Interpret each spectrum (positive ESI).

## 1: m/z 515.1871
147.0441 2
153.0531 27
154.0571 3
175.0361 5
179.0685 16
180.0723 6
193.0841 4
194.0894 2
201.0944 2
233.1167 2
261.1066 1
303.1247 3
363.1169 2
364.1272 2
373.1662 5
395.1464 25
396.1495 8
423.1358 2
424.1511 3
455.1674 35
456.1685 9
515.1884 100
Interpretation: Likely formula C25H32O10 ([M+Na]+, ion C25H32NaO10+). Class: Diarylheptanoids. Retention time: 306 s.
Peak formulas, by exact mass: 147.0441 C9H7O2+; 153.0531 C8H9O3+; 175.0361 C8H8NaO3+; 233.1167 C14H17O3+; 261.1066 C13H18NaO4+; 303.1247 C10H23O10+; 363.1169 C20H20NaO5+; 423.1358 C22H24NaO7+ loss of C3H8O3; 515.1884 C25H32NaO10+ (precursor)
Structure candidates for C25H32O10 [M+Na]+, most likely first: 14% COc1cc(CCC(CC(CCc2cc(O)c(O)c(OC)c2)OC(C)=O)OC(C)=O)cc(O)c1O (in silico); 11% COc1cc(CCC(CC(CCc2ccc(O)c(OC)c2O)OC(C)=O)OC(C)=O)cc(O)c1O; 75% other

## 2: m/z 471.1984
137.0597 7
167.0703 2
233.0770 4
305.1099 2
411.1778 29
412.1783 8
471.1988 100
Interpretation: Likely formula C24H32O8 ([M+Na]+, ion C24H32NaO8+). Retention time: 310 s.
Peak formulas, by exact mass: 167.0703 C9H11O3+; 233.0770 C11H14NaO4+; 471.1988 C24H32NaO8+ (precursor)
Structure candidates for C24H32O8 [M+Na]+, most likely first: 13% COc1cc(CCC(CC(O)CCc2cc(OC)c(O)c(OC)c2)OC(C)=O)ccc1O (in silico); 87% other

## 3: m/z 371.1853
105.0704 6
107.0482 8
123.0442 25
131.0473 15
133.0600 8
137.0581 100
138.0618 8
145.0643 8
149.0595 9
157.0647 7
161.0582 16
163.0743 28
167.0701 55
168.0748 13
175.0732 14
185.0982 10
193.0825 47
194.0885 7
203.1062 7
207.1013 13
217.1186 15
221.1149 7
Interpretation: The ion is C22H27O5+. Retention time: 311 s.
Peak formulas, by exact mass: 105.0704 C8H9+; 107.0482 C7H7O+; 123.0442 C7H7O2+; 131.0473 C9H7O+; 145.0643 C10H9O+; 149.0595 C9H9O2+; 157.0647 C11H9O+; 161.0582 C10H9O2+; 163.0743 C10H11O2+; 167.0701 C9H11O3+; 175.0732 C11H11O2+; 203.1062 C13H15O2+; 207.1013 C12H15O3+; 221.1149 C13H17O3+

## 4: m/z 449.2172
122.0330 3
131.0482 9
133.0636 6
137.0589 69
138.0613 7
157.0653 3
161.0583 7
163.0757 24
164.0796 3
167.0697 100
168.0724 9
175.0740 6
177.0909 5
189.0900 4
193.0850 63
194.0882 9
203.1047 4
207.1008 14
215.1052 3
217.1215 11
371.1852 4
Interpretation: Likely formula C24H32O8 ([M+H]+, ion C24H33O8+). Class: Diarylheptanoids. Retention time: 311 s.
Peak formulas, by exact mass: 131.0482 C9H7O+; 133.0636 C9H9O+; 161.0583 C10H9O2+; 163.0757 C10H11O2+; 167.0697 C9H11O3+; 175.0740 C11H11O2+; 177.0909 C11H13O2+; 193.0850 C11H13O3+; 207.1008 C12H15O3+; 217.1215 C14H17O2+
Structure candidates for C24H32O8 [M+H]+, most likely first: 7% COc1cc(CCC(CC(O)CCc2cc(OC)c(O)c(OC)c2)OC(C)=O)ccc1O (in silico); 3% COc1cc(CCC(O)CC(CCc2cc(OC)c(O)c(OC)c2)OC(C)=O)ccc1O (in silico); 90% other

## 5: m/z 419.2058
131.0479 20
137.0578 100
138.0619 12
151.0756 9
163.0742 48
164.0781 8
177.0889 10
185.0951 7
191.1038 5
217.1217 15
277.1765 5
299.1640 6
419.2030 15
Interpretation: Likely formula C23H30O7 ([M+H]+, ion C23H31O7+). Retention time: 324 s.
Peak formulas, by exact mass: 131.0479 C9H7O+; 151.0756 C9H11O2+; 163.0742 C10H11O2+; 177.0889 C11H13O2+; 185.0951 C13H13O+; 217.1217 C14H17O2+; 277.1765 C17H25O3+; 299.1640 C19H23O3+; 419.2030 C23H31O7+ (precursor)
Structure candidates for C23H30O7 [M+H]+, most likely first: 48% COc1cc(CCC(O)CC(CCc2ccc(O)c(OC)c2)OC(C)=O)ccc1O; 52% other

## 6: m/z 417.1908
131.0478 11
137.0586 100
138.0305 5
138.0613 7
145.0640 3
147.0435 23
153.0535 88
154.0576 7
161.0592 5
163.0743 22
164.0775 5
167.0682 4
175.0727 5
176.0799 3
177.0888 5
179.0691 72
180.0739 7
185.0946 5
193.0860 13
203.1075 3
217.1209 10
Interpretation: The ion is C23H29O7+. Retention time: 332 s.
Peak formulas, by exact mass: 131.0478 C9H7O+; 147.0435 C9H7O2+; 153.0535 C8H9O3+; 161.0592 C10H9O2+; 163.0743 C10H11O2+; 167.0682 C9H11O3+; 177.0888 C11H13O2+; 179.0691 C10H11O3+; 185.0946 C13H13O+; 193.0860 C11H13O3+; 217.1209 C14H17O2+

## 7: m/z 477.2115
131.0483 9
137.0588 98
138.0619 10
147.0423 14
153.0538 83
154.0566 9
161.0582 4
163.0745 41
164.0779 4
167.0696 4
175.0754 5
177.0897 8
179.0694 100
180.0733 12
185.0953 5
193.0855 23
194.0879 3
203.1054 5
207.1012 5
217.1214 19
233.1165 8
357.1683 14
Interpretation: Likely formula C25H32O9 ([M+H]+, ion C25H33O9+). Class: Diarylheptanoids. Retention time: 332 s.
Peak formulas, by exact mass: 131.0483 C9H7O+; 147.0423 C9H7O2+; 153.0538 C8H9O3+; 161.0582 C10H9O2+; 163.0745 C10H11O2+; 175.0754 C11H11O2+; 177.0897 C11H13O2+; 179.0694 C10H11O3+; 185.0953 C13H13O+; 193.0855 C11H13O3+; 203.1054 C13H15O2+; 207.1012 C12H15O3+; 217.1214 C14H17O2+; 233.1165 C14H17O3+; 357.1683 C21H25O5+
Structure candidates for C25H32O9 [M+H]+, most likely first: 46% COc1cc(CCC(CC(CCc2cc(O)c(O)c(OC)c2)OC(C)=O)OC(C)=O)ccc1O; 54% other

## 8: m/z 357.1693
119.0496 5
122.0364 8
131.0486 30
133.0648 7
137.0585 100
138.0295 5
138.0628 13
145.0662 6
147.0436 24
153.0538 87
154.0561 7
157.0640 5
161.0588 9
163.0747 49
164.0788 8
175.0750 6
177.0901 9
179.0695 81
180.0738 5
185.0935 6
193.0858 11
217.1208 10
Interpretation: The ion is C21H25O5+. Retention time: 333 s.
Peak formulas, by exact mass: 119.0496 C8H7O+; 131.0486 C9H7O+; 133.0648 C9H9O+; 147.0436 C9H7O2+; 153.0538 C8H9O3+; 157.0640 C11H9O+; 161.0588 C10H9O2+; 163.0747 C10H11O2+; 175.0750 C11H11O2+; 177.0901 C11H13O2+; 179.0695 C10H11O3+; 193.0858 C11H13O3+; 217.1208 C14H17O2+

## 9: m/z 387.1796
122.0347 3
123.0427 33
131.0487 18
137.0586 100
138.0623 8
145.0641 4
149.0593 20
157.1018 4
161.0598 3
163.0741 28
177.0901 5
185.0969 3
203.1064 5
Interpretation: The ion is C22H27O6+. Class: Diarylheptanoids. Retention time: 335 s.
Peak formulas, by exact mass: 123.0427 C7H7O2+; 131.0487 C9H7O+; 149.0593 C9H9O2+; 163.0741 C10H11O2+; 177.0901 C11H13O2+; 203.1064 C13H15O2+
Structure candidates, most likely first: 9% COc1cc(CCC(C=CCCc2ccc(O)c(O)c2)OC(C)=O)ccc1O as [M+H]+ (in silico); 3% COc1cc(CCC(CC(O)CCc2ccc(O)c(O)c2)OC(C)=O)ccc1O as [M+H-H2O]+ (in silico); 88% other

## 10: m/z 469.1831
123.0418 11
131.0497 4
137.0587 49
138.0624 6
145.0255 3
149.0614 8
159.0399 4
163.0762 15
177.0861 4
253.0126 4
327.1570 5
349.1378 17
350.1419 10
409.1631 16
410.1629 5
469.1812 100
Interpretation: Likely formula C24H30O8 ([M+Na]+, ion C24H30NaO8+). Retention time: 335 s.
Peak formulas, by exact mass: 123.0418 C5H8NaO2+; 131.0497 C9H7O+; 145.0255 C7H6NaO2+; 159.0399 C8H8NaO2+; 349.1378 C20H22NaO4+; 469.1812 C24H30NaO8+ (precursor)
Structure candidates for C24H30O8 [M+Na]+, most likely first: 48% COc1cc(CCC(CC(CCc2ccc(O)c(O)c2)OC(C)=O)OC(C)=O)ccc1O; 52% other

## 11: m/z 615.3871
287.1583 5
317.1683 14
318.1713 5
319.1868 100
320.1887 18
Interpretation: Likely formula C17H28O4 ([2M+Na]+, ion C34H56NaO8+). Another ion of the same compound would help confirm this. Retention time: 339 s.
Peak formulas, by exact mass: 287.1583 C16H24NaO3+; 317.1683 C17H26NaO4+

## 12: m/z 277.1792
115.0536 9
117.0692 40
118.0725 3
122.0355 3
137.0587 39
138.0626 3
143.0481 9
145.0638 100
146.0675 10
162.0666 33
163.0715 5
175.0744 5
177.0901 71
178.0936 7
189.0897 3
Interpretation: C17H26O4, seen as [M+H-H2O]+. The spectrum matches 6-Gingerol, C(O)(CCCCC)CC(=O)CCc1ccc(O)c(OC)c1 (MSI level 2). Retention time: 345 s.
Peak formulas, by exact mass: 115.0536 C9H7+; 117.0692 C9H9+; 143.0481 C10H7O+; 145.0638 C10H9O+; 175.0744 C11H11O2+; 177.0901 C11H13O2+; 189.0897 C12H13O2+ loss of C5H12O

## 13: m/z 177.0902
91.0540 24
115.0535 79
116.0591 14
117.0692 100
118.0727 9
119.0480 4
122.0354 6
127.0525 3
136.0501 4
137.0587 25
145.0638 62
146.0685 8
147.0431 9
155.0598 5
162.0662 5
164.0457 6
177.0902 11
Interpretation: The ion is C11H13O2+. May be an in-source fragment of scan 12. Retention time: 345 s.
Peak formulas, by exact mass: 91.0540 C7H7+ loss of C4H6O2; 115.0535 C9H7+ loss of C2H6O2; 117.0692 C9H9+ loss of C2H4O2; 119.0480 C8H7O+ loss of C3H6O; 145.0638 C10H9O+ loss of CH4O; 147.0431 C9H7O2+ loss of C2H6; 177.0902 C11H13O2+ (precursor)

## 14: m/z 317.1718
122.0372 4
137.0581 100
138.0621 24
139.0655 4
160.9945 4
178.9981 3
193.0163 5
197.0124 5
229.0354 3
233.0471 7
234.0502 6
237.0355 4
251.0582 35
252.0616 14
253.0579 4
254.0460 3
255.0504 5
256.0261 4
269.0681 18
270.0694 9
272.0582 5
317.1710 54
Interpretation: Likely formula C17H26O4 ([M+Na]+, ion C17H26NaO4+). Class: Phenols. Another ion of the same compound would help confirm this. Retention time: 345 s.

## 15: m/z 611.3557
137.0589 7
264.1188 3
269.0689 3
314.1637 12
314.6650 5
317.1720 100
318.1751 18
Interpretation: The ion is C34H52NaO8+. Class: Phenols. Retention time: 345 s.

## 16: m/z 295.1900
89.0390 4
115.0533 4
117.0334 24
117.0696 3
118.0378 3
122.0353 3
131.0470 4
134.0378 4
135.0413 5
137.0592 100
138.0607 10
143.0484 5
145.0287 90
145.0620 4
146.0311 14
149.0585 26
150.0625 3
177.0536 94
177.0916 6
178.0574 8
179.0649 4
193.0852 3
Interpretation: Likely formula C17H26O4 ([M+H]+, ion C17H27O4+). Retention time: 347 s.
Peak formulas, by exact mass: 89.0390 C7H5+; 115.0533 C9H7+; 117.0334 C8H5O+; 143.0484 C10H7O+; 145.0287 C9H5O2+; 149.0585 C9H9O2+; 177.0916 C11H13O2+
Structure candidates for C17H26O4 [M+H]+, most likely first: 20% 6-Gingerol, CCCCCC(O)CC(=O)CCc1ccc(O)c(OC)c1; 80% other

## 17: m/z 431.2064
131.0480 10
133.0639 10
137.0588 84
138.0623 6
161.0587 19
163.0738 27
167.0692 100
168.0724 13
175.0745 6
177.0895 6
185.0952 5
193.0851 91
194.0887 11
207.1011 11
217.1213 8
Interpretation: The ion is C24H31O7+. Retention time: 354 s.
Peak formulas, by exact mass: 131.0480 C9H7O+; 133.0639 C9H9O+; 161.0587 C10H9O2+; 163.0738 C10H11O2+; 167.0692 C9H11O3+; 175.0745 C11H11O2+; 177.0895 C11H13O2+; 185.0952 C13H13O+; 193.0851 C11H13O3+; 207.1011 C12H15O3+; 217.1213 C14H17O2+

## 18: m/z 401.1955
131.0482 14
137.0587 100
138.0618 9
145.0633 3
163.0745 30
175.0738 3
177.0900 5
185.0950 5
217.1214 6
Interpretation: The ion is C23H29O6+. Retention time: 359 s.
Peak formulas, by exact mass: 131.0482 C9H7O+; 163.0745 C10H11O2+; 177.0900 C11H13O2+; 185.0950 C13H13O+; 217.1214 C14H17O2+
Structure candidates for C23H30O7 [M+H-H2O]+, most likely first: 15% COc1cc(CCC(O)CC(CCc2ccc(O)c(OC)c2)OC(C)=O)ccc1O; 85% other

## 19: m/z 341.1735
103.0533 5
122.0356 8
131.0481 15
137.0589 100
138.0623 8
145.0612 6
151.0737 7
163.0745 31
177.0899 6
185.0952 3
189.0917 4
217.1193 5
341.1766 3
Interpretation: The ion is C21H25O4+. Retention time: 360 s.
Peak formulas, by exact mass: 103.0533 C8H7+; 131.0481 C9H7O+; 151.0737 C9H11O2+; 163.0745 C10H11O2+; 177.0899 C11H13O2+; 189.0917 C12H13O2+; 217.1193 C14H17O2+; 341.1766 C21H25O4+ (precursor)
Structure candidates, most likely first: 13% COc1cc(CCC=CC(O)CCc2ccc(O)c(OC)c2)ccc1O as [M+H-H2O]+; 8% Octahydrocurcumin, COc1cc(CCC(O)CC(O)CCc2ccc(O)c(OC)c2)ccc1O as [M+H-2H2O]+; 3% COc1cc(C=CCCCC=Cc2ccc(O)c(OC)c2)ccc1O as [M+H]+; 76% other

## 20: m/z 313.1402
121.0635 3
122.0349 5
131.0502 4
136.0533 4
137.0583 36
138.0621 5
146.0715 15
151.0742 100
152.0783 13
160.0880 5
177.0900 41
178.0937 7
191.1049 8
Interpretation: Likely formula C17H22O4 ([M+Na]+, ion C17H22NaO4+). Another ion of the same compound would help confirm this. Retention time: 362 s.
Peak formulas, by exact mass: 151.0742 C9H11O2+; 177.0900 C11H13O2+

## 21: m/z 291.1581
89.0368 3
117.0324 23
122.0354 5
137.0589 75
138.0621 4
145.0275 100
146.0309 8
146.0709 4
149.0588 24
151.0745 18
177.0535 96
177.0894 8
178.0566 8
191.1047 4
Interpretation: Likely formula C17H22O4 ([M+H]+, ion C17H23O4+). Retention time: 363 s.
Peak formulas, by exact mass: 117.0324 C8H5O+; 145.0275 C9H5O2+; 149.0588 C9H9O2+; 151.0745 C9H11O2+; 177.0535 C10H9O3+; 177.0894 C11H13O2+; 191.1047 C12H15O2+
Structure candidates for C17H22O4 [M+H]+, most likely first: 33% [6]-Dehydrogingerdione, CCCCCC(=O)CC(=O)C=Cc1ccc(O)c(OC)c1; 67% other

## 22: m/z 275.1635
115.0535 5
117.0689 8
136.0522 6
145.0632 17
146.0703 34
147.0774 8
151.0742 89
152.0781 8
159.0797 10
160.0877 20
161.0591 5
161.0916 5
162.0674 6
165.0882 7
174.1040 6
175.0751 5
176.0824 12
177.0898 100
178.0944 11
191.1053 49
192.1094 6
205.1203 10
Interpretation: The ion is C17H23O3+. Retention time: 363 s.
Peak formulas, by exact mass: 115.0535 C9H7+; 117.0689 C9H9+; 145.0632 C10H9O+; 151.0742 C9H11O2+; 159.0797 C11H11O+; 161.0591 C10H9O2+; 175.0751 C11H11O2+; 177.0898 C11H13O2+ loss of C6H10O; 191.1053 C12H15O2+ loss of C5H8O; 205.1203 C13H17O2+ loss of C4H6O

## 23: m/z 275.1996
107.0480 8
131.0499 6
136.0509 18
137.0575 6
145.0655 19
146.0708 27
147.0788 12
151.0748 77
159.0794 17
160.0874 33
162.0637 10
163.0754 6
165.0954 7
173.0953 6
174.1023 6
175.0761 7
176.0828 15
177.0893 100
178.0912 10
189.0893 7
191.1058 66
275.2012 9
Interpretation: The ion is C18H27O2+. Retention time: 365 s.
Peak formulas, by exact mass: 107.0480 C7H7O+; 131.0499 C9H7O+; 145.0655 C10H9O+; 147.0788 C10H11O+; 151.0748 C9H11O2+; 159.0794 C11H11O+; 163.0754 C10H11O2+; 173.0953 C12H13O+; 177.0893 C11H13O2+ loss of C7H14; 189.0893 C12H13O2+ loss of C6H14; 191.1058 C12H15O2+ loss of C6H12; 275.2012 C18H27O2+ (precursor)
Structure candidates for C18H28O3 [M+H-H2O]+, most likely first: 10% CCCCCCCC(O)C=Cc1ccc(OC)c(OC)c1 (in silico); 90% other

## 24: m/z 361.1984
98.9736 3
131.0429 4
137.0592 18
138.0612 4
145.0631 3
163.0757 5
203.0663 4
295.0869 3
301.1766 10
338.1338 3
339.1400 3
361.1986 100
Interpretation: Likely formula C19H30O5 ([M+Na]+, ion C19H30NaO5+). Retention time: 374 s.
Peak formulas, by exact mass: 163.0757 C10H11O2+; 203.0663 C10H12NaO3+; 301.1766 C17H26NaO3+ loss of C2H4O2; 361.1986 C19H30NaO5+ (precursor)
Structure candidates for C19H30O5 [M+Na]+, most likely first: 15% CCCCCC(CC(O)CCc1ccc(O)c(OC)c1)OC(C)=O; 6% [6]-Gingerdiol 3-monoacetate, CCCCCC(O)CC(CCc1ccc(O)c(OC)c1)OC(C)=O; 79% other

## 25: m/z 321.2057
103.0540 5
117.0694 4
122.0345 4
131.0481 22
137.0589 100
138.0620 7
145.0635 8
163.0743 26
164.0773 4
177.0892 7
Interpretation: The ion is C19H29O4+. Retention time: 375 s.
Peak formulas, by exact mass: 103.0540 C8H7+; 117.0694 C9H9+; 131.0481 C9H7O+; 145.0635 C10H9O+; 163.0743 C10H11O2+; 177.0892 C11H13O2+

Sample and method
Source given for the study: food metagenome
Instrument: maXis
Preparation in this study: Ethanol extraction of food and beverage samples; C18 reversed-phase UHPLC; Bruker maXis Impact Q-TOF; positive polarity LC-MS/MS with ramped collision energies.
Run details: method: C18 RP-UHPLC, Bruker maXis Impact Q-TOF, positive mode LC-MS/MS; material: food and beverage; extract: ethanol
Study: Global Foodomics dataset 3500
